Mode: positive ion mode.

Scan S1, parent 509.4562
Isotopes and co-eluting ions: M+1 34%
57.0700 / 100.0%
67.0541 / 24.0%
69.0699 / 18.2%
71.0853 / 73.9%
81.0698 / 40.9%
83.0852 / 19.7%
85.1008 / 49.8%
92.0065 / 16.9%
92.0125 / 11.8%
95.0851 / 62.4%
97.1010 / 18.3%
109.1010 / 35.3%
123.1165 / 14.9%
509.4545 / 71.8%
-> Ion formula C32H61O4+; adduct and structure open. Likely class: Glycerolipids. RT = 1473 s Energy setting: 30.
Peak assignments: 57.0700 C4H9+; 67.0541 C5H7+; 69.0699 C5H9+; 71.0853 C5H11+; 81.0698 C6H9+; 83.0852 C6H11+; 85.1008 C6H13+; 95.0851 C7H11+; 97.1010 C7H13+; 109.1010 C8H13+; 123.1165 C9H15+; 509.4545 C32H61O4+ precursor

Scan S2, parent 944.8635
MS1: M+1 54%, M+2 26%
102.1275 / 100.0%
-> No annotation. RT = 1508 s Energy setting: 30.

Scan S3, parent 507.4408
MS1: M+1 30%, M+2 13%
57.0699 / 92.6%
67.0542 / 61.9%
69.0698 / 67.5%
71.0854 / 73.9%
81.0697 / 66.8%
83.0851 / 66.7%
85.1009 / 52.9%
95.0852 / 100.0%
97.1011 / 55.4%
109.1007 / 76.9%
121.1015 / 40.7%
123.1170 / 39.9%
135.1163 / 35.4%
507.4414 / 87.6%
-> Ion formula C32H59O4+; adduct and structure open. May be an in-source fragment. RT = 1470 s Energy setting: 30.
Peak assignments: 57.0699 C4H9+; 67.0542 C5H7+; 69.0698 C5H9+; 71.0854 C5H11+; 81.0697 C6H9+; 83.0851 C6H11+; 85.1009 C6H13+; 95.0852 C7H11+; 97.1011 C7H13+; 109.1007 C8H13+; 121.1015 C9H13+; 123.1170 C9H15+; 135.1163 C10H15+; 507.4414 C32H59O4+ precursor

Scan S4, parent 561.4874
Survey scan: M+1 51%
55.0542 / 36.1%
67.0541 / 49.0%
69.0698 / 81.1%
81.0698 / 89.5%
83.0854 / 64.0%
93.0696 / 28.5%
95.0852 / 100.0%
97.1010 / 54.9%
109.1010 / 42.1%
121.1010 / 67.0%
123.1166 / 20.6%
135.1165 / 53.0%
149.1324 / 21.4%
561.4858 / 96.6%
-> Ion formula C36H65O4+; adduct and structure open. RT = 1511 s Energy setting: 30.
Peak assignments: 55.0542 C4H7+; 67.0541 C5H7+; 69.0698 C5H9+; 81.0698 C6H9+; 83.0854 C6H11+; 93.0696 C7H9+; 95.0852 C7H11+; 97.1010 C7H13+; 109.1010 C8H13+; 121.1010 C9H13+; 123.1166 C9H15+; 135.1165 C10H15+; 149.1324 C11H17+; 561.4858 C36H65O4+ precursor

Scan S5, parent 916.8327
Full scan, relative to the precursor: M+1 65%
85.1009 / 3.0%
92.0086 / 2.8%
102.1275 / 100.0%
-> Ion formula C58H110NO6+; adduct and structure open. Likely class: Glycerolipids. RT = 1466 s Energy setting: 30.

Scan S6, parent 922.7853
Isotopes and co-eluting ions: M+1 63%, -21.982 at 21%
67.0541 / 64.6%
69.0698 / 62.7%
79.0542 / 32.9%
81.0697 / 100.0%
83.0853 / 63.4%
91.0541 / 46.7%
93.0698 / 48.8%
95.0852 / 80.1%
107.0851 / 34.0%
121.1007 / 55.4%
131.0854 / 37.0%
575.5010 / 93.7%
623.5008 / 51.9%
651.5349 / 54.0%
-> triacylglycerol; TG 56:7; C59H100O6; [M+NH4]+. Sum composition; the individual chains are not resolved. RT = 1479 s Energy setting: 30.
Peak assignments: 67.0541 C5H7+; 69.0698 C5H9+; 79.0542 C6H7+; 81.0697 C6H9+; 83.0853 C6H11+; 91.0541 C7H7+; 93.0698 C7H9+; 95.0852 C7H11+; 107.0851 C8H11+; 121.1007 C9H13+; 131.0854 C10H11+; 575.5010 C37H67O4+; 623.5008 C41H67O4+; 651.5349 C43H71O4+

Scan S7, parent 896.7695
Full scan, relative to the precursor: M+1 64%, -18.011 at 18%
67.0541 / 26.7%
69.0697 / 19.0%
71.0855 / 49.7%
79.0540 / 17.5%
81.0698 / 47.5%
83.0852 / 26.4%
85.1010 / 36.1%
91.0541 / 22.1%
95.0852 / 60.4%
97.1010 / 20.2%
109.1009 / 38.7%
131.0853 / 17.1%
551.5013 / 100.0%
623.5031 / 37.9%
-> Ion formula C57H102NO6+; adduct and structure open. Likely class: Glycerolipids. RT = 1511 s Energy setting: 30.
Peak assignments: 67.0541 C5H7+; 69.0697 C5H9+; 71.0855 C5H11+; 79.0540 C6H7+; 81.0698 C6H9+; 83.0852 C6H11+; 85.1010 C6H13+; 91.0541 C7H7+; 95.0852 C7H11+; 97.1010 C7H13+; 109.1009 C8H13+; 131.0853 C10H11+; 551.5013 C35H67O4+; 623.5031 C41H67O4+

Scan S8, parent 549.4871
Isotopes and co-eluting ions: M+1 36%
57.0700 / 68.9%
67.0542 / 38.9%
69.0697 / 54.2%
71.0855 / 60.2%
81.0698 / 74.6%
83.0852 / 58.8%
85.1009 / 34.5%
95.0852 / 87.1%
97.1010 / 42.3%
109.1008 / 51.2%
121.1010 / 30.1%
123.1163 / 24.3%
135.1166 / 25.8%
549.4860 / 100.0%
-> Ion formula C35H65O4+; adduct and structure open. Likely class: Glycerolipids. RT = 1489 s Energy setting: 30.
Peak assignments: 57.0700 C4H9+; 67.0542 C5H7+; 69.0697 C5H9+; 71.0855 C5H11+; 81.0698 C6H9+; 83.0852 C6H11+; 85.1009 C6H13+; 95.0852 C7H11+; 97.1010 C7H13+; 109.1008 C8H13+; 121.1010 C9H13+; 123.1163 C9H15+; 135.1166 C10H15+; 549.4860 C35H65O4+ precursor

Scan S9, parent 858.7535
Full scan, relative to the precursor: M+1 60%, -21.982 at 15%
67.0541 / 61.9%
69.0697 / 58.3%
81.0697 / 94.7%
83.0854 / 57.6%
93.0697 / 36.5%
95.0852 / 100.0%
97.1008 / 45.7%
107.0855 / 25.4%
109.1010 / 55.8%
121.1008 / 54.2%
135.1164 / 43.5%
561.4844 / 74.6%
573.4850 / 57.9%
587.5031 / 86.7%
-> triacylglycerol; TG 51:4; C54H96O6; [M+NH4]+. Sum composition; the individual chains are not resolved. RT = 1475 s Energy setting: 30.
Peak assignments: 67.0541 C5H7+; 69.0697 C5H9+; 81.0697 C6H9+; 83.0854 C6H11+; 93.0697 C7H9+; 95.0852 C7H11+; 97.1008 C7H13+; 107.0855 C8H11+; 109.1010 C8H13+; 121.1008 C9H13+; 135.1164 C10H15+; 573.4850 C37H65O4+; 587.5031 C38H67O4+

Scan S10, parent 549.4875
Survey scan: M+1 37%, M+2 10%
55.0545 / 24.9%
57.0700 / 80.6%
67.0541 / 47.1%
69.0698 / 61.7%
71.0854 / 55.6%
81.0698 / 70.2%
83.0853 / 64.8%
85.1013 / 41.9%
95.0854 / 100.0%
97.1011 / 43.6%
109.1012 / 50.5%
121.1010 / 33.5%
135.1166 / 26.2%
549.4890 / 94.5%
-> Ion formula C35H65O4+; adduct and structure open. Likely class: Glycerolipids. RT = 1510 s Energy setting: 30.
Peak assignments: 55.0545 C4H7+; 57.0700 C4H9+; 67.0541 C5H7+; 69.0698 C5H9+; 71.0854 C5H11+; 81.0698 C6H9+; 83.0853 C6H11+; 85.1013 C6H13+; 95.0854 C7H11+; 97.1011 C7H13+; 109.1012 C8H13+; 121.1010 C9H13+; 135.1166 C10H15+; 549.4890 C35H65O4+ precursor

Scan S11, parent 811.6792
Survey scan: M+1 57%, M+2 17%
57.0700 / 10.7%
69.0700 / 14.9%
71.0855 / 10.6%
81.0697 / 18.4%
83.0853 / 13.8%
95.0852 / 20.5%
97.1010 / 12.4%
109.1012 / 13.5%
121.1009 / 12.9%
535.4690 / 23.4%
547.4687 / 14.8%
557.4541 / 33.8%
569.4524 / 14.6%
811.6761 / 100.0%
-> Ion formula probably C50H92NaO6+. RT = 1468 s Energy setting: 30.
Peak assignments: 57.0700 C4H9+; 69.0700 C5H9+; 71.0855 C5H11+; 81.0697 C6H9+; 83.0853 C6H11+; 95.0852 C7H11+; 97.1010 C7H13+; 109.1012 C8H13+; 121.1009 C9H13+; 547.4687 C33H64NaO4+; 569.4524 C35H62NaO4+; 811.6761 C50H92NaO6+ precursor

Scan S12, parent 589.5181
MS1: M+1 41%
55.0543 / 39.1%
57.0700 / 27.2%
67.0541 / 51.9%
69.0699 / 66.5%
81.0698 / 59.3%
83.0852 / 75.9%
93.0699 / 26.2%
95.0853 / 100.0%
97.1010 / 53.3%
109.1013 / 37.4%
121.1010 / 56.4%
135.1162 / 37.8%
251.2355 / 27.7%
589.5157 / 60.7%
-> Ion formula C38H69O4+; adduct and structure open. Likely class: Glycerolipids. RT = 1502 s Energy setting: 30.
Peak assignments: 55.0543 C4H7+; 57.0700 C4H9+; 67.0541 C5H7+; 69.0699 C5H9+; 81.0698 C6H9+; 83.0852 C6H11+; 93.0699 C7H9+; 95.0853 C7H11+; 97.1010 C7H13+; 109.1013 C8H13+; 121.1010 C9H13+; 135.1162 C10H15+; 251.2355 C17H31O+; 589.5157 C38H69O4+ precursor

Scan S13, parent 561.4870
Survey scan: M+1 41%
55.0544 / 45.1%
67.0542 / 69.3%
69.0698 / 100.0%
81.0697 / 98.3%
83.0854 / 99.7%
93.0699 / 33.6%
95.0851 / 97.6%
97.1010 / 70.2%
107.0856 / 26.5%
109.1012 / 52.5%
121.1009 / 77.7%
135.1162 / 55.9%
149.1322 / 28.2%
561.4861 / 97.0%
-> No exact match. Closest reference: DG 34:1 ([M+H-H2O]+ 577.5190), shifted by -16.0313 (-CH4). Ion formula C36H65O4+. The formula is firmer than the structure. RT = 1469 s Energy setting: 30.
Peak assignments: 55.0544 C4H7+; 67.0542 C5H7+; 69.0698 C5H9+; 81.0697 C6H9+; 83.0854 C6H11+; 93.0699 C7H9+; 95.0851 C7H11+; 97.1010 C7H13+; 107.0856 C8H11+; 109.1012 C8H13+; 121.1009 C9H13+; 135.1162 C10H15+; 149.1322 C11H17+; 561.4861 C36H65O4+ precursor

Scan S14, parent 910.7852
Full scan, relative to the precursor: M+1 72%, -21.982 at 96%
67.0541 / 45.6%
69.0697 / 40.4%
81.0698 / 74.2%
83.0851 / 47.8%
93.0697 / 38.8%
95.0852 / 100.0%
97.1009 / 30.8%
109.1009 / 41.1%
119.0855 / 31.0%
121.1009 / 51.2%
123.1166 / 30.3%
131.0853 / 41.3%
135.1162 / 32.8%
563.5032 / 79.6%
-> [M+NH4]+ of TG 55:6, C58H100O6 (rule-based lipid annotation). RT = 1502 s Energy setting: 30.
Peak assignments: 67.0541 C5H7+; 69.0697 C5H9+; 81.0698 C6H9+; 83.0851 C6H11+; 93.0697 C7H9+; 95.0852 C7H11+; 97.1009 C7H13+; 109.1009 C8H13+; 119.0855 C9H11+; 121.1009 C9H13+; 123.1166 C9H15+; 131.0853 C10H11+; 135.1162 C10H15+; 563.5032 C36H67O4+

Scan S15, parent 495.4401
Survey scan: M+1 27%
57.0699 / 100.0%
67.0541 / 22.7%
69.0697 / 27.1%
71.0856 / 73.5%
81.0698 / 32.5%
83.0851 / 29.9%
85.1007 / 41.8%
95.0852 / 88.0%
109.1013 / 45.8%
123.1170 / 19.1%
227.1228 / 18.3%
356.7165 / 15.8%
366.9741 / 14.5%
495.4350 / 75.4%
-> No annotation. RT = 1472 s Energy setting: 30.

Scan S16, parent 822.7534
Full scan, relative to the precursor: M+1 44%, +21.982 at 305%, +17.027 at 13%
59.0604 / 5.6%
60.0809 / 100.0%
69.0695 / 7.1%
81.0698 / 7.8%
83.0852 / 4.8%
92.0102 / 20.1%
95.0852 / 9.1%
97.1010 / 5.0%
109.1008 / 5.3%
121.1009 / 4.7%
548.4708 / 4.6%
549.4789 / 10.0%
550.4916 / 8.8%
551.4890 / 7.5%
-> Ion formula C51H100NO6+; adduct and structure open. Likely class: Glycerolipids. RT = 1475 s Energy setting: 30.
Peak assignments: 69.0695 C5H9+; 81.0698 C6H9+; 83.0852 C6H11+; 95.0852 C7H11+; 97.1010 C7H13+; 109.1008 C8H13+; 121.1009 C9H13+

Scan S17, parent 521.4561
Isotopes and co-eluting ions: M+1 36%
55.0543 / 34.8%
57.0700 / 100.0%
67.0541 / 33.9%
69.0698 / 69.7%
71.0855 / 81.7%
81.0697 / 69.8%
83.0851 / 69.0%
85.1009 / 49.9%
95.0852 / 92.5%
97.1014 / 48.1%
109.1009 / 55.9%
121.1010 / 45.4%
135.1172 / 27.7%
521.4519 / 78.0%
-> No confident match or formula. RT = 1498 s Energy setting: 30.

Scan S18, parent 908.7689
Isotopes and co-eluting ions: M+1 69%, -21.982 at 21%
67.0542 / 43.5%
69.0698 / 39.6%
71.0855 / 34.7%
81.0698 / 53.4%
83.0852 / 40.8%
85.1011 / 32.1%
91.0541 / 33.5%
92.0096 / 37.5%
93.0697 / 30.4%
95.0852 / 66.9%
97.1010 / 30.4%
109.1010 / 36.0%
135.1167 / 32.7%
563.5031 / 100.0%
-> Ion formula C58H102NO6+; adduct and structure open. Likely class: Glycerolipids. RT = 1487 s Energy setting: 30.
Peak assignments: 67.0542 C5H7+; 69.0698 C5H9+; 71.0855 C5H11+; 81.0698 C6H9+; 83.0852 C6H11+; 85.1011 C6H13+; 91.0541 C7H7+; 93.0697 C7H9+; 95.0852 C7H11+; 97.1010 C7H13+; 109.1010 C8H13+; 135.1167 C10H15+; 563.5031 C36H67O4+

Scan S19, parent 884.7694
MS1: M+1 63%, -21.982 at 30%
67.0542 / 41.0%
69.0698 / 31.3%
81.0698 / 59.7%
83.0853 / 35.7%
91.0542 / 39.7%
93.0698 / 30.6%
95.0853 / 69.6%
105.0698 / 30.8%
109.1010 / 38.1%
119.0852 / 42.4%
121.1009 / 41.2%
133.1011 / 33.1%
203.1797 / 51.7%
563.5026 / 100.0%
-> Ion formula probably C56H102NO6+. RT = 1499 s Energy setting: 30.
Peak assignments: 67.0542 C5H7+; 69.0698 C5H9+; 81.0698 C6H9+; 83.0853 C6H11+; 91.0542 C7H7+; 93.0698 C7H9+; 95.0853 C7H11+; 105.0698 C8H9+; 109.1010 C8H13+; 119.0852 C9H11+; 121.1009 C9H13+; 133.1011 C10H13+; 203.1797 C15H23+; 563.5026 C36H67O4+

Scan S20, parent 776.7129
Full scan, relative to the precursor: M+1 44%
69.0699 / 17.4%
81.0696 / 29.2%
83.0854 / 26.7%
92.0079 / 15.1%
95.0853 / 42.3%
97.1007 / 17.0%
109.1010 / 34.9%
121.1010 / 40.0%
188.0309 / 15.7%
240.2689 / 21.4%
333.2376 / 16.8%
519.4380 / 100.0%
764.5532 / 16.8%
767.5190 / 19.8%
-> Ion formula C49H94NO5+; adduct and structure open. RT = 1500 s Energy setting: 30.
Peak assignments: 69.0699 C5H9+; 81.0696 C6H9+; 83.0854 C6H11+; 95.0853 C7H11+; 97.1007 C7H13+; 109.1010 C8H13+; 121.1010 C9H13+; 240.2689 C16H34N+; 519.4380 C33H59O4+

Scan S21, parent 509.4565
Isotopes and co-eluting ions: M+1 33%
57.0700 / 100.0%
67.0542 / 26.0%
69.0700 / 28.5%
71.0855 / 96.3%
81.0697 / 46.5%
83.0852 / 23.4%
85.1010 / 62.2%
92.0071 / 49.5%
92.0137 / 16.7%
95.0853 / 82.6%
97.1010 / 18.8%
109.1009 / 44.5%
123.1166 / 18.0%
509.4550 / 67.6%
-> Ion formula probably C32H61O4+. RT = 1510 s Energy setting: 30.
Peak assignments: 57.0700 C4H9+; 67.0542 C5H7+; 69.0700 C5H9+; 71.0855 C5H11+; 81.0697 C6H9+; 83.0852 C6H11+; 85.1010 C6H13+; 95.0853 C7H11+; 97.1010 C7H13+; 109.1009 C8H13+; 123.1166 C9H15+; 509.4550 C32H61O4+ precursor

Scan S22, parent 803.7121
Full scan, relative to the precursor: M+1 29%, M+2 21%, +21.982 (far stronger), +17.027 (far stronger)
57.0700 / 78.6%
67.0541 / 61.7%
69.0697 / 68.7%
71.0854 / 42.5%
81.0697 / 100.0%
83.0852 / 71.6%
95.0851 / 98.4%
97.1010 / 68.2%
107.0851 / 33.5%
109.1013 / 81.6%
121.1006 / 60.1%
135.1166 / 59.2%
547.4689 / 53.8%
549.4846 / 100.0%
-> C51H95O6+; most likely C51H94O6 as [M+H]+. No structure assigned. Likely class: Glycerolipids. RT = 1486 s Energy setting: 30.
Peak assignments: 57.0700 C4H9+; 67.0541 C5H7+; 69.0697 C5H9+; 71.0854 C5H11+; 81.0697 C6H9+; 83.0852 C6H11+; 95.0851 C7H11+; 97.1010 C7H13+; 107.0851 C8H11+; 109.1013 C8H13+; 121.1006 C9H13+; 135.1166 C10H15+; 547.4689 C35H63O4+; 549.4846 C35H65O4+

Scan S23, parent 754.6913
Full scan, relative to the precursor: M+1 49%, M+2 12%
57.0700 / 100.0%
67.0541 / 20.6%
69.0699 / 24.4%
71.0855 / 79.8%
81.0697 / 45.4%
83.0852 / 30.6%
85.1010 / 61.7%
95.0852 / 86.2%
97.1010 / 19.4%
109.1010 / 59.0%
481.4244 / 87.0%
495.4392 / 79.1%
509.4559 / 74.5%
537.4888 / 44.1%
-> Level 3: TG 43:0 | C46H88O6 | [M+NH4]+. Sum composition; the individual chains are not resolved. RT = 1474 s Energy setting: 30.
Peak assignments: 57.0700 C4H9+; 67.0541 C5H7+; 69.0699 C5H9+; 71.0855 C5H11+; 81.0697 C6H9+; 83.0852 C6H11+; 85.1010 C6H13+; 95.0852 C7H11+; 97.1010 C7H13+; 109.1010 C8H13+; 481.4244 C30H57O4+; 495.4392 C31H59O4+; 509.4559 C32H61O4+

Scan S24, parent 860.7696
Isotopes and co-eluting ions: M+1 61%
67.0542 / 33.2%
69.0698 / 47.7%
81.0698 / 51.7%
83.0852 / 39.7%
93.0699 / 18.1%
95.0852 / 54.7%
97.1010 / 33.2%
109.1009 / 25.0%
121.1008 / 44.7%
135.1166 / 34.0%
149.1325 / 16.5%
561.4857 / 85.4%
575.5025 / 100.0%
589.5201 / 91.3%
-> Lipid: TG 51:3 (C54H98O6, [M+NH4]+). Sum composition; the individual chains are not resolved. RT = 1504 s Energy setting: 30.
Peak assignments: 67.0542 C5H7+; 69.0698 C5H9+; 81.0698 C6H9+; 83.0852 C6H11+; 93.0699 C7H9+; 95.0852 C7H11+; 97.1010 C7H13+; 109.1009 C8H13+; 121.1008 C9H13+; 135.1166 C10H15+; 149.1325 C11H17+; 561.4857 C36H65O4+; 575.5025 C37H67O4+

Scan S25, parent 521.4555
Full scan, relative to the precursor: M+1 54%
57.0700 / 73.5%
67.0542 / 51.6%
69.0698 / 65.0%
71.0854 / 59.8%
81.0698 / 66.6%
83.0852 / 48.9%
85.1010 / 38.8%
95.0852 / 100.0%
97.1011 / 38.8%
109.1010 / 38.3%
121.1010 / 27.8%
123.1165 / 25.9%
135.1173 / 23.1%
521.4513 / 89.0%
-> No confident match or formula. RT = 1466 s Energy setting: 30.

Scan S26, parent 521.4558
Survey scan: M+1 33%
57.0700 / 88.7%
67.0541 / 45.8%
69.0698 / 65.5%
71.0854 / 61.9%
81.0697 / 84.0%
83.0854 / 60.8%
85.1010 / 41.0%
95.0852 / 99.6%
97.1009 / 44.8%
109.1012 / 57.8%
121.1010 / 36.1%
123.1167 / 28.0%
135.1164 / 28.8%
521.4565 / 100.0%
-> Ion formula C33H61O4+; adduct and structure open. Likely class: Glycerolipids. RT = 1491 s Energy setting: 30.
Peak assignments: 57.0700 C4H9+; 67.0541 C5H7+; 69.0698 C5H9+; 71.0854 C5H11+; 81.0697 C6H9+; 83.0854 C6H11+; 85.1010 C6H13+; 95.0852 C7H11+; 97.1009 C7H13+; 109.1012 C8H13+; 121.1010 C9H13+; 123.1167 C9H15+; 135.1164 C10H15+; 521.4565 C33H61O4+ precursor

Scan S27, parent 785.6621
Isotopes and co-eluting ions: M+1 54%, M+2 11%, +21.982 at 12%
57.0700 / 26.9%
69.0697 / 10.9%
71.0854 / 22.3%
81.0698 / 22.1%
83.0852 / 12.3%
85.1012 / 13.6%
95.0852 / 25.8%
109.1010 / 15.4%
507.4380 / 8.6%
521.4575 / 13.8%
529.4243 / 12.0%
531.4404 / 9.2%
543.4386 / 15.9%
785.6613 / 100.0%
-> C48H90NaO6+; most likely C48H90O6 as [M+Na]+. No structure assigned. Likely class: Glycerolipids. RT = 1474 s Energy setting: 30.
Peak assignments: 57.0700 C4H9+; 69.0697 C5H9+; 71.0854 C5H11+; 81.0698 C6H9+; 83.0852 C6H11+; 85.1012 C6H13+; 95.0852 C7H11+; 109.1010 C8H13+; 531.4404 C34H59O4+; 543.4386 C33H60NaO4+; 785.6613 C48H90NaO6+ precursor

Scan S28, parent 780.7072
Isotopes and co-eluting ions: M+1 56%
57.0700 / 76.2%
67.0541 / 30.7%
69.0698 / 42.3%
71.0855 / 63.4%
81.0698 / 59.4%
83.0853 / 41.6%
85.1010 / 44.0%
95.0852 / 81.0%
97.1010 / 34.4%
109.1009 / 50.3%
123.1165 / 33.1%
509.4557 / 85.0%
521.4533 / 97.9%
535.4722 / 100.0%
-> Lipid: TG 45:1 (C48H90O6, [M+NH4]+). Only the total of carbons and double bonds is known. RT = 1467 s Energy setting: 30.
Peak assignments: 57.0700 C4H9+; 67.0541 C5H7+; 69.0698 C5H9+; 71.0855 C5H11+; 81.0698 C6H9+; 83.0853 C6H11+; 85.1010 C6H13+; 95.0852 C7H11+; 97.1010 C7H13+; 109.1009 C8H13+; 123.1165 C9H15+; 509.4557 C32H61O4+; 535.4722 C34H63O4+

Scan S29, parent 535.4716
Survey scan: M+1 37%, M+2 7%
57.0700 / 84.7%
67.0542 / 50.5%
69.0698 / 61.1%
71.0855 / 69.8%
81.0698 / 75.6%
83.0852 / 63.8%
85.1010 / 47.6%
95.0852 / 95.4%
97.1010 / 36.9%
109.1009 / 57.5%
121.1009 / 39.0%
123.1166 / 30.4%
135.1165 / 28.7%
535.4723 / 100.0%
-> Ion formula C34H63O4+; adduct and structure open. Likely class: Glycerolipids. RT = 1470 s Energy setting: 30.
Peak assignments: 57.0700 C4H9+; 67.0542 C5H7+; 69.0698 C5H9+; 71.0855 C5H11+; 81.0698 C6H9+; 83.0852 C6H11+; 85.1010 C6H13+; 95.0852 C7H11+; 97.1010 C7H13+; 109.1009 C8H13+; 121.1009 C9H13+; 123.1166 C9H15+; 135.1165 C10H15+; 535.4723 C34H63O4+ precursor

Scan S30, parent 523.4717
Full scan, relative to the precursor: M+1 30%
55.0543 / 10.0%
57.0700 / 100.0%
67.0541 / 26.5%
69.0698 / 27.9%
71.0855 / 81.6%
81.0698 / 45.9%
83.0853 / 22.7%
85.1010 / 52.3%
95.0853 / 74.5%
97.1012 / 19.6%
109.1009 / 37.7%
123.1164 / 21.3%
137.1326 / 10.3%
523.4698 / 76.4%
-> Ion formula C33H63O4+; adduct and structure open. Likely class: Glycerolipids. RT = 1512 s Energy setting: 30.
Peak assignments: 55.0543 C4H7+; 57.0700 C4H9+; 67.0541 C5H7+; 69.0698 C5H9+; 71.0855 C5H11+; 81.0698 C6H9+; 83.0853 C6H11+; 85.1010 C6H13+; 95.0853 C7H11+; 97.1012 C7H13+; 109.1009 C8H13+; 123.1164 C9H15+; 137.1326 C10H17+; 523.4698 C33H63O4+ precursor

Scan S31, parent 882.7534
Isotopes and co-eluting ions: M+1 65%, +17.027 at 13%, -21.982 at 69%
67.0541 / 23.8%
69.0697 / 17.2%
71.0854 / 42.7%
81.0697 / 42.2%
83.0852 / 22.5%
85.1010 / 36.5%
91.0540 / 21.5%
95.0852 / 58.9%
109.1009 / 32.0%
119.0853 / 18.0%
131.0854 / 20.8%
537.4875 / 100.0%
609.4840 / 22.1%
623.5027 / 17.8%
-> Lipid: TG 53:6 (C56H96O6, [M+NH4]+). Sum composition; the individual chains are not resolved. RT = 1485 s Energy setting: 30.
Peak assignments: 67.0541 C5H7+; 69.0697 C5H9+; 71.0854 C5H11+; 81.0697 C6H9+; 83.0852 C6H11+; 85.1010 C6H13+; 91.0540 C7H7+; 95.0852 C7H11+; 109.1009 C8H13+; 119.0853 C9H11+; 131.0854 C10H11+; 537.4875 C34H65O4+; 623.5027 C41H67O4+

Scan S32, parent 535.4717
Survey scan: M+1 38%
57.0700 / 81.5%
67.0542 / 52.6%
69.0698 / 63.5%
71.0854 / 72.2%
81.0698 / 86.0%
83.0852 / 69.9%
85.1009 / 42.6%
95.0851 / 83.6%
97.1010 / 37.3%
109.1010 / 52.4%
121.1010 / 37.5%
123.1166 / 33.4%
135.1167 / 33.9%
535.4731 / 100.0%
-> Ion formula C34H63O4+; adduct and structure open. Likely class: Glycerolipids. RT = 1513 s Energy setting: 30.
Peak assignments: 57.0700 C4H9+; 67.0542 C5H7+; 69.0698 C5H9+; 71.0854 C5H11+; 81.0698 C6H9+; 83.0852 C6H11+; 85.1009 C6H13+; 95.0851 C7H11+; 97.1010 C7H13+; 109.1010 C8H13+; 121.1010 C9H13+; 123.1166 C9H15+; 135.1167 C10H15+; 535.4731 C34H63O4+ precursor

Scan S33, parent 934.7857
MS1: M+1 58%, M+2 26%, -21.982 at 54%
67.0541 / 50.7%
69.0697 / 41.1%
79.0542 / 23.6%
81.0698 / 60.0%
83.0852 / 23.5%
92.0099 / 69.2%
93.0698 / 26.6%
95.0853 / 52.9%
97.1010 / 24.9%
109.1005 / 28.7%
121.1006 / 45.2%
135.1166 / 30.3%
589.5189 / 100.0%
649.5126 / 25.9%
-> C60H104NO6+; most likely C60H100O6 as [M+NH4]+. No structure assigned. Likely class: Glycerolipids. RT = 1480 s Energy setting: 30.
Peak assignments: 67.0541 C5H7+; 69.0697 C5H9+; 79.0542 C6H7+; 81.0698 C6H9+; 83.0852 C6H11+; 93.0698 C7H9+; 95.0853 C7H11+; 97.1010 C7H13+; 109.1005 C8H13+; 121.1006 C9H13+; 135.1166 C10H15+; 589.5189 C38H69O4+

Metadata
Sample origin: Mus musculus
Acquired on: Thermo Q Exactive Orbitrap
Strain: 3T3-L1
Time: 96 h
Treatment: odd-chain fatty acid mix (FA 15:0, FA 17:0)
Dose: 100 uM
Material: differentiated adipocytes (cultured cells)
Genotype: wild type
Data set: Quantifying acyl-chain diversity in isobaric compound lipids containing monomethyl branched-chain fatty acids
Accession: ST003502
